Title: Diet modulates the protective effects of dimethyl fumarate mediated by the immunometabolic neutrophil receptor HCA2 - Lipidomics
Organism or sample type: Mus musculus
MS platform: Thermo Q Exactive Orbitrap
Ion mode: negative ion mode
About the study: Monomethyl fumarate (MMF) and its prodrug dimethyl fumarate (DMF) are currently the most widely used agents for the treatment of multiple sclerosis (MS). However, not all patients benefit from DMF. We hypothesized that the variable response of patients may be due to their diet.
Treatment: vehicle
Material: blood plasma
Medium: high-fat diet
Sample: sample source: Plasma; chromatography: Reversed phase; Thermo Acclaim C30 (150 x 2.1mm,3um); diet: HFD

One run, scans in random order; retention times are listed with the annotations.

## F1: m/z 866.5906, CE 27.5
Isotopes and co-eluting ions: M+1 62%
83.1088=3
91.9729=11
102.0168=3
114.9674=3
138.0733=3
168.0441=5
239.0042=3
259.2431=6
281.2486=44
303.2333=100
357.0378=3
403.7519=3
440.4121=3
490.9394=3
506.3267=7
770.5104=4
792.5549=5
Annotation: Assigned ions: 792.5549 C45H79NO8P-, 506.3267 C25H49NO7P-, 303.2333 C20H31O2-, 281.2486 C18H33O2-, 259.2431 C19H31-, 168.0441 C4H11NO4P-. PC 18:1_20:4, C46H82NO8P, [M+CH3COO]-; phosphatidylcholine by its class-specific fragments. Chain lengths come from the fragments; sn-positions and double-bond positions are open. It comes off at 9.0 min.

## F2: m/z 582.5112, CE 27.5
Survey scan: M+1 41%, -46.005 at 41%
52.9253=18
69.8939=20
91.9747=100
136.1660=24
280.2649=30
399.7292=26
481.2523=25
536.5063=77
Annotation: Fragment formulas: 536.5063 C34H66NO3-, 280.2649 C18H34NO-. The ion is C35H68NO5-. Class: Sphingolipids. Estimated probability 0.96. It comes off at 10.4 min.

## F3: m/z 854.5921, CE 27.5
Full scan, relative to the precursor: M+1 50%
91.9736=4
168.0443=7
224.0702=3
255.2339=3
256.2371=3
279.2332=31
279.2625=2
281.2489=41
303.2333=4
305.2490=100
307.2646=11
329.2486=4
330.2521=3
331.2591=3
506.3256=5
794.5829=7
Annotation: Fragment formulas: 506.3256 C25H49NO7P-, 307.2646 C20H35O2-, 305.2490 C20H33O2-, 281.2489 C18H33O2-, 279.2332 C18H31O2-, 168.0443 C4H11NO4P-. Ion C47H85NO10P-, likely [M+HCOO]- of C46H84NO8P; structure open. Class: Glycerophospholipids. Estimated probability 0.97. It comes off at 9.9 min.

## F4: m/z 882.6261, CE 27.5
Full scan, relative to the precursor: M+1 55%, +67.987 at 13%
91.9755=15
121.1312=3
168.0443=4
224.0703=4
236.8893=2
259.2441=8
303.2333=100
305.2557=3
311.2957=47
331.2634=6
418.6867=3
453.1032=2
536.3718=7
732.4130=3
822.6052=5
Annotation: Main product ions: 311.2957 C20H39O2-, 303.2333 C20H31O2-. Lipid: PC 20:0_20:4 (C48H88NO8P, [M+HCOO]-). Chain lengths come from the fragments; sn-positions and double-bond positions are open. It comes off at 13.2 min.

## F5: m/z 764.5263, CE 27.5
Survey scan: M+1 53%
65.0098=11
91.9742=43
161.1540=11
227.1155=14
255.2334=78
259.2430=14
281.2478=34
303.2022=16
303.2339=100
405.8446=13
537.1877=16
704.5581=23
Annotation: Peaks explained: 303.2339 C20H31O2-, 281.2478 C18H33O2-, 259.2430 C19H31-, 255.2334 C16H31O2-. Ion C43H75NO8P-, likely [M-H]- of C43H76NO8P; structure open. Class: Glycerophospholipids. Estimated probability 0.95. It comes off at 12.4 min.

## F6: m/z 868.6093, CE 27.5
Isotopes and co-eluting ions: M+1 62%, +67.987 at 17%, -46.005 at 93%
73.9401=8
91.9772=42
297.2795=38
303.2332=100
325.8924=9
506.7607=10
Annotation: Fragments: 303.2332 C20H31O2-, 297.2795 C19H37O2-. The ion is C48H87NO10P-. Class: Glycerophospholipids. Estimated probability 0.96. It comes off at 12.4 min.

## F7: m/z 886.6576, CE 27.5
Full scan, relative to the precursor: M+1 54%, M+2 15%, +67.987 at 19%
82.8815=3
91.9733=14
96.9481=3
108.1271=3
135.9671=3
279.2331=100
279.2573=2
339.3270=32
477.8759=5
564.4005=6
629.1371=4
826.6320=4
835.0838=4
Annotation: Assigned ions: 826.6320 C47H89NO8P-, 339.3270 C22H43O2-, 279.2331 C18H31O2-. phosphatidylcholine; PC 18:2_22:0; C48H92NO8P; [M+HCOO]-. It comes off at 15.7 min.

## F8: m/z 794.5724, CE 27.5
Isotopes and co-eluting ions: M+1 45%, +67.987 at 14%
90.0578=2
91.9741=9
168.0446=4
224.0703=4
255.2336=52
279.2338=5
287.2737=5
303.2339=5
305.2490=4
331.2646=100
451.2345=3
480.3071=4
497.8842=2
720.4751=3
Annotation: Main product ions: 331.2646 C22H35O2-, 279.2338 C18H31O2-, 255.2336 C16H31O2-. Ion C45H81NO8P-, likely [M-H]- of C45H82NO8P; structure open. Class: Glycerophospholipids. Estimated probability 0.97. It comes off at 10.2 min.
Possible structures for C45H82NO8P [M-H]- (probability): PE-NMe2(16:0/22:4(7Z,10Z,13Z,16Z)), CCCCCC=CCC=CCC=CCC=CCCCCCC(=O)OC(COC(=O)CCCCCCCCCCCCCCC)COP(=O)(O)OCCN(C)C: 17%; PE-NMe2(22:4(7Z,10Z,13Z,16Z)/16:0), CCCCCC=CCC=CCC=CCC=CCCCCCC(=O)OCC(COP(=O)(O)OCCN(C)C)OC(=O)CCCCCCCCCCCCCCC: 11%; PE-NMe2(20:3(8Z,11Z,14Z)/18:1(9Z)), CCCCCC=CCC=CCC=CCCCCCCC(=O)OCC(COP(=O)(O)OCCN(C)C)OC(=O)CCCCCCCC=CCCCCCCCC: 5%; other: 67%

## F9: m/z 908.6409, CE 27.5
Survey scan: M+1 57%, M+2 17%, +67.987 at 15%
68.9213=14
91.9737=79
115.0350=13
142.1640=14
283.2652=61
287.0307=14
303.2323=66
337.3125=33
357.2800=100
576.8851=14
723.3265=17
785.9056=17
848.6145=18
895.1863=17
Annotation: Assigned ions: 848.6145 C49H87NO8P-, 357.2800 C24H37O2-, 337.3125 C22H41O2-, 303.2323 C20H31O2-, 283.2652 C18H35O2-. phosphatidylcholine; PC 42:5; C50H90NO8P; [M+HCOO]-. It comes off at 13.1 min.

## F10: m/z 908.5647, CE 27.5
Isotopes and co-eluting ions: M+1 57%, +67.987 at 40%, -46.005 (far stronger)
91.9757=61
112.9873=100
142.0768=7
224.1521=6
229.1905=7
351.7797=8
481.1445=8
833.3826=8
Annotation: The ion is C47H84NNaO12P-. Another ion of the same compound would help confirm this. Estimated probability 0.96. It comes off at 9.9 min.

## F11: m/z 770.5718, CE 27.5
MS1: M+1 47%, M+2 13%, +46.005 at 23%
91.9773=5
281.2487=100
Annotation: Ion C43H81NO8P-, likely [M-H]- of C43H82NO8P; structure open. Class: Glycerophospholipids. Estimated probability 0.97. It comes off at 10.7 min.
Possible structures for C43H82NO8P [M-H]- (probability): PE-NMe2(18:1(11Z)/18:1(9Z)), CCCCCCC=CCCCCCCCCCC(=O)OCC(COP(=O)(O)OCCN(C)C)OC(=O)CCCCCCCC=CCCCCCCCC: 14%; other: 86%

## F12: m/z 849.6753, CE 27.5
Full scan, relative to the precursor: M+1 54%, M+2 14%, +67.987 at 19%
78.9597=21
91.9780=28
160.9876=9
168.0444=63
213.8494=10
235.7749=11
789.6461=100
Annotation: Main product ions: 168.0444 C4H11NO4P-, 78.9597 O3P-. Lipid SM 40:0;O3 (C45H93N2O7P, [M+HCOO]-); chains and positions are not fixed. Estimated probability 0.97. It comes off at 14.0 min.

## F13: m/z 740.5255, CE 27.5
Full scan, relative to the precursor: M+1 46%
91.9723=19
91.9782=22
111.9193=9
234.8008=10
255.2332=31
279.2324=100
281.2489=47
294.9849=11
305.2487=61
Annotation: Peaks explained: 305.2487 C20H33O2-, 279.2324 C18H31O2-. Ion C41H75NO8P-, likely [M-H]- of C41H76NO8P; structure open. Class: Glycerophospholipids. Estimated probability 0.97. It comes off at 10.1 min.

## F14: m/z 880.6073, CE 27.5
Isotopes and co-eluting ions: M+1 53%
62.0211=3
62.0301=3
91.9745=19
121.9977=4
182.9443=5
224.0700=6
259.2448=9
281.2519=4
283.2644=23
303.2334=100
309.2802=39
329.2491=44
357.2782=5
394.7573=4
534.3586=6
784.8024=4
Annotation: Main product ions: 329.2491 C22H33O2-, 303.2334 C20H31O2-. Ion C49H87NO10P-, likely [M+HCOO]- of C48H86NO8P; structure open. Estimated probability 0.96. It comes off at 11.0 min.

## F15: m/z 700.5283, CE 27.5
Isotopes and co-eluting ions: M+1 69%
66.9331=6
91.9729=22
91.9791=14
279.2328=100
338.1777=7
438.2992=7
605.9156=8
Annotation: Fragment formulas: 438.2992 C21H45NO6P-, 279.2328 C18H31O2-. Ion C39H75NO7P-, likely [M-H]- of C39H76NO7P; structure open. Class: Glycerophospholipids. Estimated probability 0.98. It comes off at 10.9 min.

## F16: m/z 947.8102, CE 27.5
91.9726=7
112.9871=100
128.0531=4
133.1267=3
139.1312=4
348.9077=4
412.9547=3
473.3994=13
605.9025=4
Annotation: Ion C62H107O6-, likely [2M-H]- of C31H54O3; structure open. Another ion of the same compound would help confirm this. Estimated probability 0.92. It comes off at 10.3 min.

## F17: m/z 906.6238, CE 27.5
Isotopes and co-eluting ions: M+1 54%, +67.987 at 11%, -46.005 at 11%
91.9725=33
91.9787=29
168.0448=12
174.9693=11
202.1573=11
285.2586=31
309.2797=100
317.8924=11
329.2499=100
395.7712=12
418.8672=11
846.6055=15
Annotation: Fragments: 846.6055 C49H85NO8P-, 329.2499 C22H33O2-, 309.2797 C20H37O2-, 285.2586 C21H33-. Level 3: PC 20:1_22:5 | C50H88NO8P | [M+HCOO]-. Double-bond positions are not determined. It comes off at 11.7 min.

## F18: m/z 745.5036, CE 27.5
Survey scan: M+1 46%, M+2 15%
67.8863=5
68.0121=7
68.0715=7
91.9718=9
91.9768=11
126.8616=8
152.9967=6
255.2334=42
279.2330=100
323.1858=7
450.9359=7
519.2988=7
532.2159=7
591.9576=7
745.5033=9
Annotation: Main product ions: 323.1858 C18H27O5-, 279.2330 C18H31O2-, 255.2334 C16H31O2-, 152.9967 C3H6O5P-. PG 16:0_18:2, C40H75O10P, [M-H]-; phosphatidylglycerol (or its isomer BMP) by its class-specific fragments. Chain lengths come from the fragments; sn-positions and double-bond positions are open. It comes off at 8.6 min.

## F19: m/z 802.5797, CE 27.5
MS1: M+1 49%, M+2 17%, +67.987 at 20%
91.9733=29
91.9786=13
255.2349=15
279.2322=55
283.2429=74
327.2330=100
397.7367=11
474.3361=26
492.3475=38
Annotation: Peaks explained: 283.2429 C21H31-, 279.2322 C18H31O2-. The ion is C47H81NO7P-. Class: Glycerophospholipids. Estimated probability 0.99. It comes off at 14.3 min.

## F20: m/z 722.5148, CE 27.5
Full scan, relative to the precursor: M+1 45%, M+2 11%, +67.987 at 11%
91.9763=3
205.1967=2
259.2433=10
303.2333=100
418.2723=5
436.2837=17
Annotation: Peaks explained: 436.2837 C21H43NO6P-, 418.2723 C21H41NO5P-, 303.2333 C20H31O2-, 259.2433 C19H31-. The ion is C41H73NO7P-. Estimated probability 1.00. It comes off at 10.2 min.

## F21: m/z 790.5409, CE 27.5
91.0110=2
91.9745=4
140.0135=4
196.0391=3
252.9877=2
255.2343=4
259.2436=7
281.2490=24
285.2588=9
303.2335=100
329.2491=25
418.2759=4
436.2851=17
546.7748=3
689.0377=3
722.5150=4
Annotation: Peaks explained: 329.2491 C22H33O2-, 303.2335 C20H31O2-, 281.2490 C18H33O2-. Ion C45H77NO8P-, likely [M-H]- of C45H78NO8P; structure open. Estimated probability 0.98. It comes off at 10.2 min.

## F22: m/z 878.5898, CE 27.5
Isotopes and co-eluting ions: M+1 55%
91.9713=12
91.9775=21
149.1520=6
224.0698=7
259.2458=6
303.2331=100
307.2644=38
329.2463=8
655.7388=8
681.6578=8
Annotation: Fragment formulas: 681.6578 C47H85O2-, 307.2644 C20H35O2-, 303.2331 C20H31O2-, 224.0698 C7H15NO5P-. Ion C49H85NO10P-, likely [M+HCOO]- of C48H84NO8P; structure open. Class: Glycerophospholipids. Estimated probability 0.95. It comes off at 9.1 min.

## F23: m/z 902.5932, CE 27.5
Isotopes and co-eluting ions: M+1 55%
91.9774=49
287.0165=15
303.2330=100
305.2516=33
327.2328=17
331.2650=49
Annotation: Peaks explained: 331.2650 C22H35O2-, 305.2516 C20H33O2-, 303.2330 C20H31O2-, 287.0165 C7H12O10P-. Ion C51H85NO10P-, likely [M+HCOO]- of C50H84NO8P; structure open. Class: Glycerophospholipids. Estimated probability 0.92. It comes off at 8.7 min.

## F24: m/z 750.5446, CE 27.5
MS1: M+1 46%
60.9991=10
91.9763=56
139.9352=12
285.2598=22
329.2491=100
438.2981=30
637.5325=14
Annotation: Main product ions: 438.2981 C21H45NO6P-, 329.2491 C22H33O2-, 285.2598 C21H33-. Ion C43H77NO7P-, likely [M-H]- of C43H78NO7P; structure open. Class: Glycerophospholipids. Estimated probability 0.97. It comes off at 11.4 min.

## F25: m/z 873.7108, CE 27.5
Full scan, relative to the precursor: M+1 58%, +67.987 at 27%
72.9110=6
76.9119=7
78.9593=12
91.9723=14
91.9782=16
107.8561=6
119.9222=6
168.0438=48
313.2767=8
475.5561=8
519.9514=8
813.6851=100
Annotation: Fragment formulas: 813.6851 C47H94N2O6P-, 168.0438 C4H11NO4P-, 78.9593 O3P-. Level 3: SM 43:1;O2 | C48H97N2O6P | [M+HCOO]-. Only the total of carbons and double bonds is known. It comes off at 17.4 min.
